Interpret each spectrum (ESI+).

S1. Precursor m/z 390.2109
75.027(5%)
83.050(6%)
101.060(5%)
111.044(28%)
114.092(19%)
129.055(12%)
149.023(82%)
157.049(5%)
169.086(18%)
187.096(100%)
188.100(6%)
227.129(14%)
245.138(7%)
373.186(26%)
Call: Composition C18H32NO8+; not identified further. Confidence 0.97. tR 8.9 min.
Annotated peaks: m/z 83.050 C5H7O+ | m/z 101.060 C5H9O2+ | m/z 111.044 C6H7O2+ | m/z 129.055 C6H9O3+ | m/z 149.023 C8H5O3+ | m/z 157.049 C7H9O4+ | m/z 169.086 C9H13O3+ | m/z 187.096 C9H15O4+ | m/z 227.129 C12H19O4+ | m/z 245.138 C12H21O5+ | m/z 373.186 C18H29O8+ (NH3 lost)

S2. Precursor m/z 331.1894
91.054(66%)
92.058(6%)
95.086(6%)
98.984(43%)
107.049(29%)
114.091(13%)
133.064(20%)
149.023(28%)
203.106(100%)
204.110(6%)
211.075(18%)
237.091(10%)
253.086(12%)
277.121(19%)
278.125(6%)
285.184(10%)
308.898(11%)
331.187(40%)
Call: Ion C20H27O4+, likely [M+H]+ of C20H26O4; structure open. Class: Prenol lipids. Confidence 0.93. tR 8.6 min.
Candidates for C20H26O4 [M+H]+, with the chance of each: 15-Hydroxy-7-oxodehydroabietic acid, CC(C)(O)c1ccc2c(c1)C(=O)CC1C(C)(C(=O)O)CCCC21C 0.17 | not listed 0.83
Annotated peaks: m/z 91.054 C7H7+ | m/z 95.086 C7H11+ | m/z 107.049 C7H7O+ | m/z 133.064 C9H9O+ | m/z 149.023 C8H5O3+ | m/z 203.106 C13H15O2+ | m/z 285.184 C19H25O2+ (CH2O2 lost) | m/z 331.187 C20H27O4+ precursor

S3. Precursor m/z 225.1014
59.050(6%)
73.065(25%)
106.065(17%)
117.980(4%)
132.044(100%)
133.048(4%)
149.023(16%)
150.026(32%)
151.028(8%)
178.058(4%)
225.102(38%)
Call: Composition C14H13N2O+; not identified further. Confidence 0.99. tR 8.3 min.
Annotated peaks: m/z 59.050 C3H7O+ | m/z 106.065 C7H8N+ | m/z 132.044 C8H6NO+ (C6H7N lost) | m/z 225.102 C14H13N2O+ precursor

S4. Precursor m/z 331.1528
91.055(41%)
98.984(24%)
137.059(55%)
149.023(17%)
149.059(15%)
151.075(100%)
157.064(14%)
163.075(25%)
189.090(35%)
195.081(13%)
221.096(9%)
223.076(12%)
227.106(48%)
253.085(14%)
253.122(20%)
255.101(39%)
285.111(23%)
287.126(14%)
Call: Ion C19H23O5+, likely [M+H]+ of C19H22O5; structure open. Confidence 0.94. tR 8.0 min.
Annotated peaks: m/z 91.055 C7H7+ | m/z 137.059 C8H9O2+ | m/z 149.023 C8H5O3+ | m/z 149.059 C9H9O2+ | m/z 151.075 C9H11O2+ | m/z 157.064 C11H9O+ | m/z 163.075 C10H11O2+ | m/z 189.090 C12H13O2+ | m/z 195.081 C14H11O+ | m/z 221.096 C16H13O+ | m/z 227.106 C15H15O2+ | m/z 253.085 C16H13O3+ (C3H10O2 lost) | m/z 253.122 C17H17O2+ (C2H6O3 lost) | m/z 255.101 C16H15O3+ (C3H8O2 lost) | m/z 285.111 C17H17O4+ (C2H6O lost) | m/z 287.126 C17H19O4+ (C2H4O lost)

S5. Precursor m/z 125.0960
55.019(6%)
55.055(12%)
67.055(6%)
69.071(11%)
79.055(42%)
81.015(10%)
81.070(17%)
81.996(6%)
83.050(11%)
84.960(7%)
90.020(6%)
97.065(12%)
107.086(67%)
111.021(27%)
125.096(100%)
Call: Composition C8H13O+; not identified further. May be an in-source fragment. Confidence 1.00. tR 8.8 min.
Annotated peaks: m/z 55.019 C3H3O+ (C5H10 lost) | m/z 55.055 C4H7+ (C4H6O lost) | m/z 67.055 C5H7+ (C3H6O lost) | m/z 69.071 C5H9+ (C3H4O lost) | m/z 79.055 C6H7+ (C2H6O lost) | m/z 81.070 C6H9+ (C2H4O lost) | m/z 83.050 C5H7O+ (C3H6 lost) | m/z 97.065 C6H9O+ (C2H4 lost) | m/z 107.086 C8H11+ (H2O lost) | m/z 125.096 C8H13O+ precursor

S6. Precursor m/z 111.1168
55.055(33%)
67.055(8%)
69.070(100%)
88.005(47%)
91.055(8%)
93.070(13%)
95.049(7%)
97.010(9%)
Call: Composition C8H15+; not identified further. May be an in-source fragment. Confidence 1.00. tR 9.4 min.
Annotated peaks: m/z 55.055 C4H7+ (C4H8 lost) | m/z 67.055 C5H7+ (C3H8 lost) | m/z 69.070 C5H9+ (C3H6 lost)

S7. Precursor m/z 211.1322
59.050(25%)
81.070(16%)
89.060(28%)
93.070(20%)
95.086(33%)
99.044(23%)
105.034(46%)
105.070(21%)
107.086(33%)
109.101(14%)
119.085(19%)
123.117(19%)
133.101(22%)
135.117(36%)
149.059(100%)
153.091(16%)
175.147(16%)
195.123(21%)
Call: Composition C12H19O3+; not identified further. Confidence 1.00. tR 8.3 min.
Annotated peaks: m/z 59.050 C3H7O+ | m/z 81.070 C6H9+ | m/z 93.070 C7H9+ | m/z 95.086 C7H11+ | m/z 99.044 C5H7O2+ | m/z 105.034 C7H5O+ | m/z 105.070 C8H9+ | m/z 107.086 C8H11+ | m/z 109.101 C8H13+ | m/z 119.085 C9H11+ (C3H8O3 lost) | m/z 123.117 C9H15+ (C3H4O3 lost) | m/z 133.101 C10H13+ (C2H6O3 lost) | m/z 135.117 C10H15+ (C2H4O3 lost) | m/z 149.059 C9H9O2+ (C3H10O lost) | m/z 153.091 C9H13O2+ (C3H6O lost)

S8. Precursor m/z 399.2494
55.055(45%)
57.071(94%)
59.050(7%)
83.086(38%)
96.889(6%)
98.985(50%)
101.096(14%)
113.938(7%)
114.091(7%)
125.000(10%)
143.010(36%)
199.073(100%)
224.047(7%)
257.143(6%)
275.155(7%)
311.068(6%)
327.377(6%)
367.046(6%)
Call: Level 2: Tri(butoxyethyl)phosphate | C18H39O7P | [M+H]+ | CCCCOCCOP(=O)(OCCOCCCC)OCCOCCCC. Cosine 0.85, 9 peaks. tR 9.6 min.
Annotated peaks: m/z 55.055 C4H7+ | m/z 57.071 C4H9+ | m/z 59.050 C3H7O+ | m/z 83.086 C6H11+ | m/z 98.985 H4O4P+ | m/z 101.096 C6H13O+ | m/z 125.000 C2H6O4P+ | m/z 143.010 C2H8O5P+ | m/z 199.073 C6H16O5P+

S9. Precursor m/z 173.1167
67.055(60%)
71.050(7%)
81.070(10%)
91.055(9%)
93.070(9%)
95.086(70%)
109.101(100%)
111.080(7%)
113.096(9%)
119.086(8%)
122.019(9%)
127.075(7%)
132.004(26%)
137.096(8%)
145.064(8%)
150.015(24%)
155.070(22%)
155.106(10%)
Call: Composition C9H17O3+; not identified further. Confidence 1.00. tR 8.3 min.
Annotated peaks: m/z 67.055 C5H7+ | m/z 71.050 C4H7O+ | m/z 81.070 C6H9+ (C3H8O3 lost) | m/z 91.055 C7H7+ (C2H10O3 lost) | m/z 93.070 C7H9+ (C2H8O3 lost) | m/z 95.086 C7H11+ (C2H6O3 lost) | m/z 109.101 C8H13+ (CH2O2 + H2O lost) | m/z 111.080 C7H11O+ (C2H6O2 lost) | m/z 113.096 C7H13O+ (C2H4O2 lost) | m/z 119.086 C9H11+ (3 H2O lost) | m/z 127.075 C7H11O2+ (C2H6O lost) | m/z 137.096 C9H13O+ (2 H2O lost) | m/z 155.106 C9H15O2+ (H2O lost)

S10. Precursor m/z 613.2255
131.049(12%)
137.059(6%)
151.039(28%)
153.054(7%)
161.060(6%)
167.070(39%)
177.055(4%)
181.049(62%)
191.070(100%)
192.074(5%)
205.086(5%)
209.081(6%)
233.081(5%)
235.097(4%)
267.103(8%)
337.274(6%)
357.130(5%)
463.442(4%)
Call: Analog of HDPP-syringaresinol (COc1cc(C(=O)C(CO)Oc2c(OC)cc(C3OCC4C(c5cc(OC)c(O)c(OC)c5)OCC34)cc2OC)cc(OC)c1O); mass difference -30.0106, -CH2O. That gives C32H36O12 ([M+H]+). Treat the relationship as a lead only. tR 8.3 min.
Annotated peaks: m/z 131.049 C9H7O+ | m/z 137.059 C8H9O2+ | m/z 151.039 C8H7O3+ | m/z 153.054 C8H9O3+ | m/z 161.060 C10H9O2+ | m/z 167.070 C9H11O3+ | m/z 177.055 C10H9O3+ | m/z 181.049 C9H9O4+ | m/z 191.070 C11H11O3+ | m/z 205.086 C12H13O3+ | m/z 209.081 C11H13O4+ | m/z 233.081 C13H13O4+ | m/z 235.097 C13H15O4+ | m/z 267.103 C17H15O3+

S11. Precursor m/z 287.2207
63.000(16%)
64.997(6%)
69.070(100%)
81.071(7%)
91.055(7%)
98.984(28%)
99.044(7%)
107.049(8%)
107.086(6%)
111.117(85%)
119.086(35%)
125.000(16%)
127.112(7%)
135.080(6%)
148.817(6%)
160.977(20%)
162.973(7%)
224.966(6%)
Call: [M+H]+ of C16H30O4: 2,2,4-Trimethyl-1,3-pentadienol diisobutyrate, CC(C)C(=O)OCC(C)(C)C(OC(=O)C(C)C)C(C)C. Confidence 0.91. tR 8.5 min.
Candidates for C16H30O4 [M+H]+, with the chance of each: 2,2,4-Trimethyl-1,3-pentadienol diisobutyrate, CC(C)C(=O)OCC(C)(C)C(OC(=O)C(C)C)C(C)C 0.91 | not listed 0.09
Annotated peaks: m/z 69.070 C5H9+ | m/z 81.071 C6H9+ | m/z 91.055 C7H7+ | m/z 99.044 C5H7O2+ | m/z 107.049 C7H7O+ | m/z 107.086 C8H11+ | m/z 111.117 C8H15+ | m/z 119.086 C9H11+ | m/z 127.112 C8H15O+ | m/z 135.080 C9H11O+

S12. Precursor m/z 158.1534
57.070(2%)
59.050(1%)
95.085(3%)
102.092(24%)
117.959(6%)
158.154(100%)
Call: Ion C9H20NO+, likely [M+H]+ of C9H19NO; structure open. Confidence 0.94. tR 8.8 min.
Annotated peaks: m/z 57.070 C4H9+ | m/z 59.050 C3H7O+ (C6H13N lost) | m/z 95.085 C7H11+ (C2H9NO lost) | m/z 102.092 C5H12NO+ (C4H8 lost) | m/z 158.154 C9H20NO+ precursor

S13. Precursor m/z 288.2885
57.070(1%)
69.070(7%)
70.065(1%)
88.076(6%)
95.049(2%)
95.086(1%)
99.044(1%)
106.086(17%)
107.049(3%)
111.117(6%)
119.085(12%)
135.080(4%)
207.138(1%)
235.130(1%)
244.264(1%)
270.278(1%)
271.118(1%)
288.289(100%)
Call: Composition C17H38NO2+; not identified further. Confidence 0.95. tR 8.1 min.
Annotated peaks: m/z 57.070 C4H9+ | m/z 69.070 C5H9+ | m/z 70.065 C4H8N+ | m/z 88.076 C4H10NO+ | m/z 95.086 C7H11+ | m/z 106.086 C4H12NO2+ | m/z 111.117 C8H15+ | m/z 244.264 C15H34NO+ (C2H4O lost) | m/z 270.278 C17H36NO+ (H2O lost) | m/z 288.289 C17H38NO2+ precursor

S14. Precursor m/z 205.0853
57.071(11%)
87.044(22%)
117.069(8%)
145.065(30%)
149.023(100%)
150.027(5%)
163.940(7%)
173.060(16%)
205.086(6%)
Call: Composition C12H13O3+; not identified further. Confidence 1.00. tR 8.2 min.
Annotated peaks: m/z 57.071 C4H9+ | m/z 87.044 C4H7O2+ | m/z 117.069 C9H9+ (C3H4O3 lost) | m/z 145.065 C10H9O+ (C2H4O2 lost) | m/z 149.023 C8H5O3+ (C4H8 lost) | m/z 173.060 C11H9O2+ (CH4O lost) | m/z 205.086 C12H13O3+ precursor

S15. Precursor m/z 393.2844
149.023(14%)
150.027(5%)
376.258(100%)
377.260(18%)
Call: Tentative composition C21H37N4O3+. Confidence 0.64. tR 9.3 min.
Candidates for C21H33N3O3 [M+NH4]+, with the chance of each: CC(C)(C)C(=O)Nc1cc(NC(=O)C(C)(C)C)cc(NC(=O)C(C)(C)C)c1 0.25 | not listed 0.75
Annotated peaks: m/z 149.023 C8H5O3+ | m/z 376.258 C21H34N3O3+ (NH3 lost)

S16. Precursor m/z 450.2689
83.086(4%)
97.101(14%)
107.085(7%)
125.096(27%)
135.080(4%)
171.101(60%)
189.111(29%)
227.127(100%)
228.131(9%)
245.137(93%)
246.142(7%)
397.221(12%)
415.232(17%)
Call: Tentative composition C21H40NO9+. tR 8.4 min.
Annotated peaks: m/z 83.086 C6H11+ | m/z 97.101 C7H13+ | m/z 107.085 C8H11+ | m/z 125.096 C8H13O+ | m/z 135.080 C9H11O+ | m/z 171.101 C9H15O3+ | m/z 189.111 C9H17O4+ | m/z 227.127 C12H19O4+ | m/z 245.137 C12H21O5+ | m/z 397.221 C21H33O7+ (2 H2O + NH3 lost) | m/z 415.232 C21H35O8+ (H2O + NH3 lost)

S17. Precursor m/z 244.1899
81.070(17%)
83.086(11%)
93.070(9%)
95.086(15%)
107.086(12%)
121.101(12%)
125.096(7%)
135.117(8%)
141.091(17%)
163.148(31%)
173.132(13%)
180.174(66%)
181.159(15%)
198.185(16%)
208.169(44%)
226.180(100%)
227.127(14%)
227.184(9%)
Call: Ion C13H26NO3+, likely [M+H]+ of C13H25NO3; structure open. Confidence 0.96. tR 8.4 min.
Candidates for C13H25NO3 [M+H]+, with the chance of each: 13-amino-13-oxotridecanoic acid, NC(=O)CCCCCCCCCCCC(=O)O (in silico) 0.21 | not listed 0.79
Annotated peaks: m/z 81.070 C6H9+ | m/z 83.086 C6H11+ | m/z 93.070 C7H9+ | m/z 95.086 C7H11+ | m/z 107.086 C8H11+ | m/z 121.101 C9H13+ | m/z 125.096 C8H13O+ | m/z 135.117 C10H15+ | m/z 141.091 C8H13O2+ | m/z 163.148 C12H19+ (CH7NO3 lost) | m/z 173.132 C13H17+ (H9NO3 lost) | m/z 180.174 C12H22N+ (CH2O2 + H2O lost) | m/z 181.159 C12H21O+ (CH5NO2 lost) | m/z 198.185 C12H24NO+ (CH2O2 lost) | m/z 208.169 C13H22NO+ (2 H2O lost) | m/z 226.180 C13H24NO2+ (H2O lost)

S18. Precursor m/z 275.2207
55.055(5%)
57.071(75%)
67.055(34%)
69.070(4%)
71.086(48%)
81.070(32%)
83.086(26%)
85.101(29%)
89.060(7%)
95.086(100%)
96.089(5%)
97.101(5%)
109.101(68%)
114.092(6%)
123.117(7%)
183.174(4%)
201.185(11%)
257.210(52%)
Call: [M+H]+ of MG 12:0, C15H30O4. Confidence 0.94. tR 9.6 min.
Annotated peaks: m/z 55.055 C4H7+ | m/z 57.071 C4H9+ | m/z 67.055 C5H7+ | m/z 69.070 C5H9+ | m/z 71.086 C5H11+ | m/z 81.070 C6H9+ | m/z 83.086 C6H11+ | m/z 85.101 C6H13+ | m/z 95.086 C7H11+ | m/z 97.101 C7H13+ | m/z 109.101 C8H13+ | m/z 123.117 C9H15+ | m/z 183.174 C12H23O+ (C3H8O3 lost) | m/z 201.185 C12H25O2+ (C3H6O2 lost) | m/z 257.210 C15H29O3+ (H2O lost)

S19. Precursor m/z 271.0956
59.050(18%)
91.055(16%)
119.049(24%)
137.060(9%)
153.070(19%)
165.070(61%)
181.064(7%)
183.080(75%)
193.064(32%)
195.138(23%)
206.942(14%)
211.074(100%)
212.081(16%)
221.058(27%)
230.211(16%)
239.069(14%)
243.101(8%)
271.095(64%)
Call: Ion C16H15O4+, likely [M+H]+ of C16H14O4; structure open. Class: Stilbenes. Confidence 0.92. tR 8.7 min.
Candidates for C16H14O4 [M+H]+, with the chance of each: COc1cc(C=Cc2ccc(O)c(C=O)c2)ccc1O 0.12 | COc1cc(C=Cc2ccc(O)cc2)cc(C=O)c1O (in silico) 0.05 | not listed 0.83
Annotated peaks: m/z 59.050 C3H7O+ | m/z 91.055 C7H7+ | m/z 119.049 C8H7O+ | m/z 137.060 C8H9O2+ | m/z 153.070 C12H9+ | m/z 165.070 C13H9+ | m/z 181.064 C13H9O+ (C3H6O3 lost) | m/z 183.080 C13H11O+ (C3H4O3 lost) | m/z 193.064 C14H9O+ (C2H6O3 lost) | m/z 211.074 C14H11O2+ (C2H4O2 lost) | m/z 221.058 C15H9O2+ (CH6O2 lost) | m/z 239.069 C15H11O3+ (CH4O lost) | m/z 243.101 C15H15O3+ (CO lost) | m/z 271.095 C16H15O4+ precursor

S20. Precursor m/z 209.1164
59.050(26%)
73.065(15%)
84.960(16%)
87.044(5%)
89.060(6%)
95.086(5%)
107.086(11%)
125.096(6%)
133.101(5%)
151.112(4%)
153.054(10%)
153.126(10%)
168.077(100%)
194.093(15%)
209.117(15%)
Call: Ion C12H17O3+, likely [M+H]+ of C12H16O3; structure open. Confidence 0.96. tR 9.0 min.
Candidates for C12H16O3 [M+H]+, with the chance of each: Elemicin, C=CCc1cc(OC)c(OC)c(OC)c1 0.52 | gamma-Asarone, C=CCc1cc(OC)c(OC)cc1OC 0.23 | not listed 0.25
Annotated peaks: m/z 59.050 C3H7O+ | m/z 73.065 C4H9O+ | m/z 87.044 C4H7O2+ | m/z 95.086 C7H11+ | m/z 107.086 C8H11+ | m/z 125.096 C8H13O+ (C4H4O2 lost) | m/z 133.101 C10H13+ (C2H4O3 lost) | m/z 151.112 C10H15O+ (C2H2O2 lost) | m/z 153.054 C8H9O3+ (C4H8 lost) | m/z 168.077 C9H12O3+• | m/z 194.093 C11H14O3+• | m/z 209.117 C12H17O3+ precursor

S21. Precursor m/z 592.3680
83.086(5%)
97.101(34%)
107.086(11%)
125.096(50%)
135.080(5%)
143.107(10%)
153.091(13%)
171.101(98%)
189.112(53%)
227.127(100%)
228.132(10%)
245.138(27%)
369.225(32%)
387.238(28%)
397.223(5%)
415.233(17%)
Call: Ion C29H54NO11+, likely [M+NH4]+ of C29H50O11; structure open. Confidence 0.97. tR 8.9 min.
Annotated peaks: m/z 83.086 C6H11+ | m/z 97.101 C7H13+ | m/z 107.086 C8H11+ | m/z 125.096 C8H13O+ | m/z 135.080 C9H11O+ | m/z 143.107 C8H15O2+ | m/z 153.091 C9H13O2+ | m/z 171.101 C9H15O3+ | m/z 189.112 C9H17O4+ | m/z 227.127 C12H19O4+ | m/z 245.138 C12H21O5+ | m/z 369.225 C20H33O6+ | m/z 387.238 C20H35O7+ | m/z 415.233 C21H35O8+

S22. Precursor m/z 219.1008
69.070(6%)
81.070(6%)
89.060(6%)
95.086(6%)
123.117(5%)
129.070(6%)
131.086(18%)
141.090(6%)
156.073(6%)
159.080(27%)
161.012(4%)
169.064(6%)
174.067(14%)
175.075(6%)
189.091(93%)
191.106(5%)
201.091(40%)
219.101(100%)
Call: Composition C13H15O3+; not identified further. Confidence 1.00. tR 8.0 min.
Annotated peaks: m/z 69.070 C5H9+ | m/z 81.070 C6H9+ | m/z 95.086 C7H11+ | m/z 129.070 C10H9+ (C3H6O3 lost) | m/z 131.086 C10H11+ (C3H4O3 lost) | m/z 159.080 C11H11O+ (C2H4O2 lost) | m/z 169.064 C12H9O+ (CH6O2 lost) | m/z 174.067 C11H10O2+• | m/z 175.075 C11H11O2+ (C2H4O lost) | m/z 189.091 C12H13O2+ (CH2O lost) | m/z 191.106 C12H15O2+ (CO lost) | m/z 201.091 C13H13O2+ (H2O lost) | m/z 219.101 C13H15O3+ precursor

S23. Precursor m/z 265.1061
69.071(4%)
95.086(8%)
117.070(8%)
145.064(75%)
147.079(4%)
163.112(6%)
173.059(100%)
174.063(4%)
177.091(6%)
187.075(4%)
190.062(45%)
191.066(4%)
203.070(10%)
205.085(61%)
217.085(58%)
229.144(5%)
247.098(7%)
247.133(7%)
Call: Composition C14H17O5+; not identified further. Confidence 1.00. tR 8.1 min.
Annotated peaks: m/z 95.086 C7H11+ | m/z 117.070 C9H9+ | m/z 145.064 C10H9O+ | m/z 163.112 C11H15O+ | m/z 173.059 C11H9O2+ (C3H8O3 lost) | m/z 177.091 C11H13O2+ (C3H4O3 lost) | m/z 187.075 C12H11O2+ (C2H6O3 lost) | m/z 190.062 C11H10O3+• | m/z 203.070 C12H11O3+ (C2H6O2 lost) | m/z 205.085 C12H13O3+ (C2H4O2 lost) | m/z 217.085 C13H13O3+ (CH4O2 lost) | m/z 247.098 C14H15O4+ (H2O lost)

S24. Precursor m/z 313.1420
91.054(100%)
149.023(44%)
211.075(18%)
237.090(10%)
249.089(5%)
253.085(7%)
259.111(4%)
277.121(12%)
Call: Composition C19H21O4+; not identified further. Confidence 0.99. tR 8.4 min.
Annotated peaks: m/z 91.054 C7H7+ | m/z 149.023 C8H5O3+ | m/z 211.075 C14H11O2+ | m/z 237.090 C16H13O2+ (C3H8O2 lost) | m/z 253.085 C16H13O3+ (C3H8O lost) | m/z 259.111 C19H15O+ (3 H2O lost) | m/z 277.121 C19H17O2+ (2 H2O lost)

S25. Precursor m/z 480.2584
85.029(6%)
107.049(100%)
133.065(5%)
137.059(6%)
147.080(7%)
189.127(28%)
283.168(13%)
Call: Putatively 2-[1,7-bis(4-hydroxyphenyl)heptan-3-yloxy]-6-(hydroxymethyl)oxane-3,4,5-triol (C25H34O8, [M+NH4]+): OCC1OC(OC(CCCCc2ccc(O)cc2)CCc2ccc(O)cc2)C(O)C(O)C1O Stereochemistry is not determined. tR 8.0 min.
Annotated peaks: m/z 85.029 C4H5O2+ | m/z 107.049 C7H7O+ | m/z 133.065 C9H9O+ | m/z 147.080 C10H11O+ | m/z 189.127 C13H17O+ | m/z 283.168 C19H23O2+

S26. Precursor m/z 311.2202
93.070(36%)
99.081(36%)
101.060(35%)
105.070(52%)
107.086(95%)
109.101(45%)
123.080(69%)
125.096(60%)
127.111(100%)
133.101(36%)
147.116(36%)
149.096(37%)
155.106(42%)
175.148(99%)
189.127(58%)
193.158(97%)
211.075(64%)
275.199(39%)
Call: Composition C18H31O4+; not identified further. Confidence 1.00. tR 8.1 min.
Annotated peaks: m/z 93.070 C7H9+ | m/z 99.081 C6H11O+ | m/z 101.060 C5H9O2+ | m/z 105.070 C8H9+ | m/z 107.086 C8H11+ | m/z 109.101 C8H13+ | m/z 123.080 C8H11O+ | m/z 125.096 C8H13O+ | m/z 127.111 C8H15O+ | m/z 133.101 C10H13+ | m/z 147.116 C11H15+ | m/z 149.096 C10H13O+ | m/z 155.106 C9H15O2+ | m/z 175.148 C13H19+ | m/z 193.158 C13H21O+ | m/z 275.199 C18H27O2+ (2 H2O lost)

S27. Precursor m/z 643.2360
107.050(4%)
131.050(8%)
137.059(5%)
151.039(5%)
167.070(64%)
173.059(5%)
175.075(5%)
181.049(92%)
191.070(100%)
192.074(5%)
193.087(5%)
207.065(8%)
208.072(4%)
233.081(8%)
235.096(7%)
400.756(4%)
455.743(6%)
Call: [M+H]+ of C33H38O13. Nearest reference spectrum HDPP-syringaresinol, COc1cc(C(=O)C(CO)Oc2c(OC)cc(C3OCC4C(c5cc(OC)c(O)c(OC)c5)OCC34)cc2OC)cc(OC)c1O; the fit is partial, so an isomer is as likely. tR 8.2 min.
Annotated peaks: m/z 107.050 C7H7O+ | m/z 131.050 C9H7O+ | m/z 137.059 C8H9O2+ | m/z 151.039 C8H7O3+ | m/z 167.070 C9H11O3+ | m/z 173.059 C11H9O2+ | m/z 175.075 C11H11O2+ | m/z 181.049 C9H9O4+ | m/z 191.070 C11H11O3+ | m/z 207.065 C11H11O4+ | m/z 233.081 C13H13O4+ | m/z 235.096 C13H15O4+

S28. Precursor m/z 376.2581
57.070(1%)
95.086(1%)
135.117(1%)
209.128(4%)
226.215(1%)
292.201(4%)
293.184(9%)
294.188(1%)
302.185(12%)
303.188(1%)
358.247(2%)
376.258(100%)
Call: Composition C21H34N3O3+; not identified further. Confidence 0.93. tR 9.1 min.
Annotated peaks: m/z 57.070 C4H9+ | m/z 95.086 C7H11+ | m/z 135.117 C10H15+ | m/z 209.128 C11H17N2O2+ | m/z 226.215 C14H28NO+ | m/z 292.201 C16H26N3O2+ (C5H8O lost) | m/z 293.184 C16H25N2O3+ (C5H9N lost) | m/z 302.185 C17H24N3O2+ (C4H10O lost) | m/z 358.247 C21H32N3O2+ (H2O lost) | m/z 376.258 C21H34N3O3+ precursor

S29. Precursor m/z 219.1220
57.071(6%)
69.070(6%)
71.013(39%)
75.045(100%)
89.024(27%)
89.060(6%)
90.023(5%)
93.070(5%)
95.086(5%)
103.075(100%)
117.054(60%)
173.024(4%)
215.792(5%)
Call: Ion C10H19O5+, likely [M+H]+ of C10H18O5; structure open. Confidence 0.93. tR 8.6 min.
Candidates for C10H18O5 [M+H]+, with the chance of each: diethyl 2-ethoxy-2-methylpropanedioate, CCOC(=O)C(C)(OCC)C(=O)OCC 0.07 | ethyl 4,4-diethoxy-2-oxobutanoate, CCOC(=O)C(=O)CC(OCC)OCC 0.07 | ethyl 4,4-diethoxy-3-oxobutanoate, CCOC(=O)CC(=O)C(OCC)OCC 0.04 | not listed 0.82
Annotated peaks: m/z 57.071 C4H9+ | m/z 69.070 C5H9+ | m/z 71.013 C3H3O2+ | m/z 75.045 C3H7O2+ | m/z 89.024 C3H5O3+ | m/z 89.060 C4H9O2+ | m/z 93.070 C7H9+ | m/z 95.086 C7H11+ | m/z 103.075 C5H11O2+ | m/z 117.054 C5H9O3+

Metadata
Listed for the study as a whole: Bacteria, Fungi
MS platform: Q Exactive Plus
Material: building material coupon swab
Setting: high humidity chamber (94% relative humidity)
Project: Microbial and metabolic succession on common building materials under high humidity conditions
